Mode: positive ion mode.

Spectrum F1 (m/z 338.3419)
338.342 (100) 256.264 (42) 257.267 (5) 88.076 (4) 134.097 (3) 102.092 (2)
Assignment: The ion is C22H44NO+. Class: Fatty Acyls. Confidence 1.00. Retention 12.0 min.
Peak formulas, by exact mass: 88.076: C4H10NO+; 102.092: C5H12NO+; 256.264: C16H34NO+ loss of C6H10; 338.342: C22H44NO+ (precursor)

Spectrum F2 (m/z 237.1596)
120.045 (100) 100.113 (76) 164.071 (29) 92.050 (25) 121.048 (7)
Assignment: Putatively Procaine (C13H20N2O2, [M+H]+): CCN(CC)CCOC(=O)c1ccc(N)cc1 Isomers are not excluded. Compound class: Benzenoids > Benzene and substituted derivatives. Retention 12.0 min.
Peak formulas, by exact mass: 92.050: C6H6N+; 100.113: C6H14N+; 120.045: C7H6NO+ (*C(=O)c1ccc(N)cc1); 164.071: C9H10NO2+ (*CCOC(=O)c1ccc(N)cc1)

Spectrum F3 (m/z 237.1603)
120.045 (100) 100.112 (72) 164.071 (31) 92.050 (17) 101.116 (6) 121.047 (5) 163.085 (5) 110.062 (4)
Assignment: Neutral formula C13H20N2O2 ([M+H]+); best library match Procaine, SMILES CCN(CC)CCOC(=O)c1ccc(N)cc1. (Benzenoids / Benzene and substituted derivatives). Retention 12.0 min.
Peak formulas, by exact mass: 92.050: C6H6N+; 100.112: C6H14N+; 120.045: C7H6NO+ (*C(=O)c1ccc(N)cc1); 164.071: C9H10NO2+ (*CCOC(=O)c1ccc(N)cc1)

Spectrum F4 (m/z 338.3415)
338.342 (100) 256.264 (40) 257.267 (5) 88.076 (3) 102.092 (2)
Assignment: The ion is C22H44NO+. Class: Fatty Acyls. Confidence 1.00. Retention 12.0 min.
Peak formulas, by exact mass: 88.076: C4H10NO+; 102.092: C5H12NO+; 256.264: C16H34NO+ loss of C6H10; 338.342: C22H44NO+ (precursor)

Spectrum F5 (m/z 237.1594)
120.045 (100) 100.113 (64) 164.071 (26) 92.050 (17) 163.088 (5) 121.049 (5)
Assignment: Putatively Procaine (C13H20N2O2, [M+H]+): CCN(CC)CCOC(=O)c1ccc(N)cc1 Isomers are not excluded. Belongs to Benzene and substituted derivatives. Retention 12.0 min.
Peak formulas, by exact mass: 92.050: C6H6N+; 100.113: C6H14N+; 120.045: C7H6NO+ (*C(=O)c1ccc(N)cc1); 164.071: C9H10NO2+ (*CCOC(=O)c1ccc(N)cc1)

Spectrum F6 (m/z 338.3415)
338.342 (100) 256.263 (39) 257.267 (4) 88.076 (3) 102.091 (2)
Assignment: The ion is C22H44NO+. Class: Fatty Acyls. Confidence 1.00. Retention 12.0 min.
Peak formulas, by exact mass: 88.076: C4H10NO+; 102.091: C5H12NO+; 256.263: C16H34NO+ loss of C6H10; 338.342: C22H44NO+ (precursor)

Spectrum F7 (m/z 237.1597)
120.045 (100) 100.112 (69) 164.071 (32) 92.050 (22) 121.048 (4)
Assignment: Putatively Procaine (C13H20N2O2, [M+H]+): CCN(CC)CCOC(=O)c1ccc(N)cc1 No standard was run, so an isomer is possible. Belongs to Benzene and substituted derivatives. Retention 12.1 min.
Peak formulas, by exact mass: 92.050: C6H6N+; 100.112: C6H14N+; 120.045: C7H6NO+ (*C(=O)c1ccc(N)cc1); 164.071: C9H10NO2+ (*CCOC(=O)c1ccc(N)cc1)

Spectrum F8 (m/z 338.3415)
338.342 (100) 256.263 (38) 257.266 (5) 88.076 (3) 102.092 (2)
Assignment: The ion is C22H44NO+. Class: Fatty Acyls. Confidence 1.00. Retention 12.1 min.
Peak formulas, by exact mass: 88.076: C4H10NO+; 102.092: C5H12NO+; 256.263: C16H34NO+ loss of C6H10; 338.342: C22H44NO+ (precursor)

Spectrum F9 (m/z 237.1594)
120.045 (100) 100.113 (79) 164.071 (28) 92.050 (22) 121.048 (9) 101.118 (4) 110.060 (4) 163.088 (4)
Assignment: Level 2: Procaine | C13H20N2O2 | [M+H]+ | CCN(CC)CCOC(=O)c1ccc(N)cc1. Compound class: Benzene and substituted derivatives. Retention 12.1 min.
Peak formulas, by exact mass: 92.050: C6H6N+; 100.113: C6H14N+; 120.045: C7H6NO+ (*C(=O)c1ccc(N)cc1); 164.071: C9H10NO2+ (*CCOC(=O)c1ccc(N)cc1)

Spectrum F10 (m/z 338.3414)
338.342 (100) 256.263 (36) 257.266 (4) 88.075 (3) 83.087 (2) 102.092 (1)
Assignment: The ion is C22H44NO+. Class: Fatty Acyls. Confidence 1.00. Retention 12.1 min.
Peak formulas, by exact mass: 83.087: C6H11+; 88.075: C4H10NO+; 102.092: C5H12NO+; 256.263: C16H34NO+ loss of C6H10; 338.342: C22H44NO+ (precursor)

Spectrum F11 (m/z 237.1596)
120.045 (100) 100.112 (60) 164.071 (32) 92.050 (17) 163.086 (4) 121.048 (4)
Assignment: [M+H]+, C13H20N2O2, C(=O)(OCCN(CC)CC)c1ccc(N)cc1, Procaine [level 2] Isomers are not excluded. Class: Benzenoids > Benzene and substituted derivatives. Retention 12.1 min.
Peak formulas, by exact mass: 92.050: C6H6N+; 100.112: C6H14N+; 120.045: C7H6NO+ (*C(=O)c1ccc(N)cc1); 164.071: C9H10NO2+ (*CCOC(=O)c1ccc(N)cc1)

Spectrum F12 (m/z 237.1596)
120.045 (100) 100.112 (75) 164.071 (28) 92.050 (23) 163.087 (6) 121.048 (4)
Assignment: C13H20N2O2, seen as [M+H]+. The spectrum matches Procaine, CCN(CC)CCOC(=O)c1ccc(N)cc1 (MSI level 2). A positional isomer or stereoisomer could give the same spectrum. (Benzenoids > Benzene and substituted derivatives). Retention 12.1 min.
Peak formulas, by exact mass: 92.050: C6H6N+; 100.112: C6H14N+; 120.045: C7H6NO+ (*C(=O)c1ccc(N)cc1); 164.071: C9H10NO2+ (*CCOC(=O)c1ccc(N)cc1)

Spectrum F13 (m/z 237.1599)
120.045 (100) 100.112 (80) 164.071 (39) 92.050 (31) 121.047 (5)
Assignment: C13H20N2O2, seen as [M+H]+. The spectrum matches Procaine, CCN(CC)CCOC(=O)c1ccc(N)cc1 (MSI level 2). No standard was run, so an isomer is possible. Compound class: Benzenoids / Benzene and substituted derivatives. Retention 12.2 min.
Peak formulas, by exact mass: 92.050: C6H6N+; 100.112: C6H14N+; 120.045: C7H6NO+ (*C(=O)c1ccc(N)cc1); 164.071: C9H10NO2+ (*CCOC(=O)c1ccc(N)cc1)

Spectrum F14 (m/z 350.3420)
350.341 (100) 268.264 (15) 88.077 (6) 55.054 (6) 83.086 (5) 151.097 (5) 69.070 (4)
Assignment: Likely formula C23H43NO ([M+H]+, ion C23H44NO+). Confidence 0.81. Retention 12.2 min.
Peak formulas, by exact mass: 55.054: C4H7+; 69.070: C5H9+; 83.086: C6H11+; 88.077: C4H10NO+; 268.264: C17H34NO+ loss of C6H10; 350.341: C23H44NO+ (precursor)

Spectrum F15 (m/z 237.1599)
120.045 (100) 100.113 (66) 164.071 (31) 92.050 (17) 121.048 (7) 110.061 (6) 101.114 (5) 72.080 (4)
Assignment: Putatively Procaine (C13H20N2O2, [M+H]+): CCN(CC)CCOC(=O)c1ccc(N)cc1. Class: Benzene and substituted derivatives. Retention 12.2 min.
Peak formulas, by exact mass: 72.080: C4H10N+ (*N(CC)CC); 92.050: C6H6N+; 100.113: C6H14N+; 120.045: C7H6NO+ (*C(=O)c1ccc(N)cc1); 164.071: C9H10NO2+ (*CCOC(=O)c1ccc(N)cc1)

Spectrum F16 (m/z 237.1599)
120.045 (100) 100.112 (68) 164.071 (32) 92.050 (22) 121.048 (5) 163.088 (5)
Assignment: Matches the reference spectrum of Procaine. Formula C13H20N2O2, ion [M+H]+, structure CCN(CC)CCOC(=O)c1ccc(N)cc1. A positional isomer or stereoisomer could give the same spectrum. Compound class: Benzenoids / Benzene and substituted derivatives. Retention 12.2 min.
Peak formulas, by exact mass: 92.050: C6H6N+; 100.112: C6H14N+; 120.045: C7H6NO+ (*C(=O)c1ccc(N)cc1); 164.071: C9H10NO2+ (*CCOC(=O)c1ccc(N)cc1)

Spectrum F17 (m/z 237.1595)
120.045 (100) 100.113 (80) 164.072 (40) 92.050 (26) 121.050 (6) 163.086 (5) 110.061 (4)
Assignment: [M+H]+, C13H20N2O2, CCN(CC)CCOC(=O)c1ccc(N)cc1, Procaine [level 2]. Class: Benzenoids > Benzene and substituted derivatives. Retention 12.2 min.
Peak formulas, by exact mass: 92.050: C6H6N+; 100.113: C6H14N+; 120.045: C7H6NO+ (*C(=O)c1ccc(N)cc1); 164.072: C9H10NO2+ (*CCOC(=O)c1ccc(N)cc1)

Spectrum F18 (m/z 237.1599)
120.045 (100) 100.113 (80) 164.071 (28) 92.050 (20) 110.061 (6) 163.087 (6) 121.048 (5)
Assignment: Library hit: Procaine; C13H20N2O2; [M+H]+; CCN(CC)CCOC(=O)c1ccc(N)cc1. Compound class: Benzene and substituted derivatives. Retention 12.2 min.
Peak formulas, by exact mass: 92.050: C6H6N+; 100.113: C6H14N+; 120.045: C7H6NO+ (*C(=O)c1ccc(N)cc1); 164.071: C9H10NO2+ (*CCOC(=O)c1ccc(N)cc1)

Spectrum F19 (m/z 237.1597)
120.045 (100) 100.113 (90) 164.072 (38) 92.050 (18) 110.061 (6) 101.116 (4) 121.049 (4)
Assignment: C13H20N2O2, seen as [M+H]+. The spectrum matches Procaine, CCN(CC)CCOC(=O)c1ccc(N)cc1 (MSI level 2). Compound class: Benzene and substituted derivatives. Retention 12.2 min.
Peak formulas, by exact mass: 92.050: C6H6N+; 100.113: C6H14N+; 120.045: C7H6NO+ (*C(=O)c1ccc(N)cc1); 164.072: C9H10NO2+ (*CCOC(=O)c1ccc(N)cc1)

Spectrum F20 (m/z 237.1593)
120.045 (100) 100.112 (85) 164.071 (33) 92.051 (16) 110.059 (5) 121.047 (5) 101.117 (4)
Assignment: [M+H]+, C13H20N2O2, CCN(CC)CCOC(=O)c1ccc(N)cc1, Procaine [level 2]. Compound class: Benzenoids > Benzene and substituted derivatives. Retention 12.3 min.
Peak formulas, by exact mass: 92.051: C6H6N+; 100.112: C6H14N+; 120.045: C7H6NO+ (*C(=O)c1ccc(N)cc1); 164.071: C9H10NO2+ (*CCOC(=O)c1ccc(N)cc1)

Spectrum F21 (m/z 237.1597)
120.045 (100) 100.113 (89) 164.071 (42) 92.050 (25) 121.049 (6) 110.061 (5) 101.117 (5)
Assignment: Putatively Procaine (C13H20N2O2, [M+H]+): c1(C(=O)OCCN(CC)CC)ccc(N)cc1 No standard was run, so an isomer is possible. Belongs to Benzene and substituted derivatives. Retention 12.3 min.
Peak formulas, by exact mass: 92.050: C6H6N+; 100.113: C6H14N+; 120.045: C7H6NO+ (*C(=O)c1ccc(N)cc1); 164.071: C9H10NO2+ (*CCOC(=O)c1ccc(N)cc1)

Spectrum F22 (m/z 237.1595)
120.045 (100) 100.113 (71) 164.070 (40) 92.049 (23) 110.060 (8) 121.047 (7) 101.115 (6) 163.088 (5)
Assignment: Neutral formula C13H20N2O2 ([M+H]+); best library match Procaine, SMILES CCN(CC)CCOC(=O)c1ccc(N)cc1. No standard was run, so an isomer is possible. (Benzenoids / Benzene and substituted derivatives). Retention 12.3 min.
Peak formulas, by exact mass: 92.049: C6H6N+; 100.113: C6H14N+; 120.045: C7H6NO+ (*C(=O)c1ccc(N)cc1); 164.070: C9H10NO2+ (*CCOC(=O)c1ccc(N)cc1)

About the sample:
Instrument: ESI-qQTOF Impact II
Study design: Streptomyces sp. BRA-346 was grown in four culture media (A1, TSB, TSBY, ISP2) to compare secondary metabolite production. Ethyl acetate extracts were analysed by UPLC-MS/MS, with medium-only controls and DMSO blanks. A1 was grown in two independent batches (C3 and C5).
Medium: A1
Run type: medium control
Extract: ethyl acetate crude extract
Method: positive mode UPLC-MS/MS
Data set: Streptomyces sp. BRA-346 CultureMediaVariation
Repository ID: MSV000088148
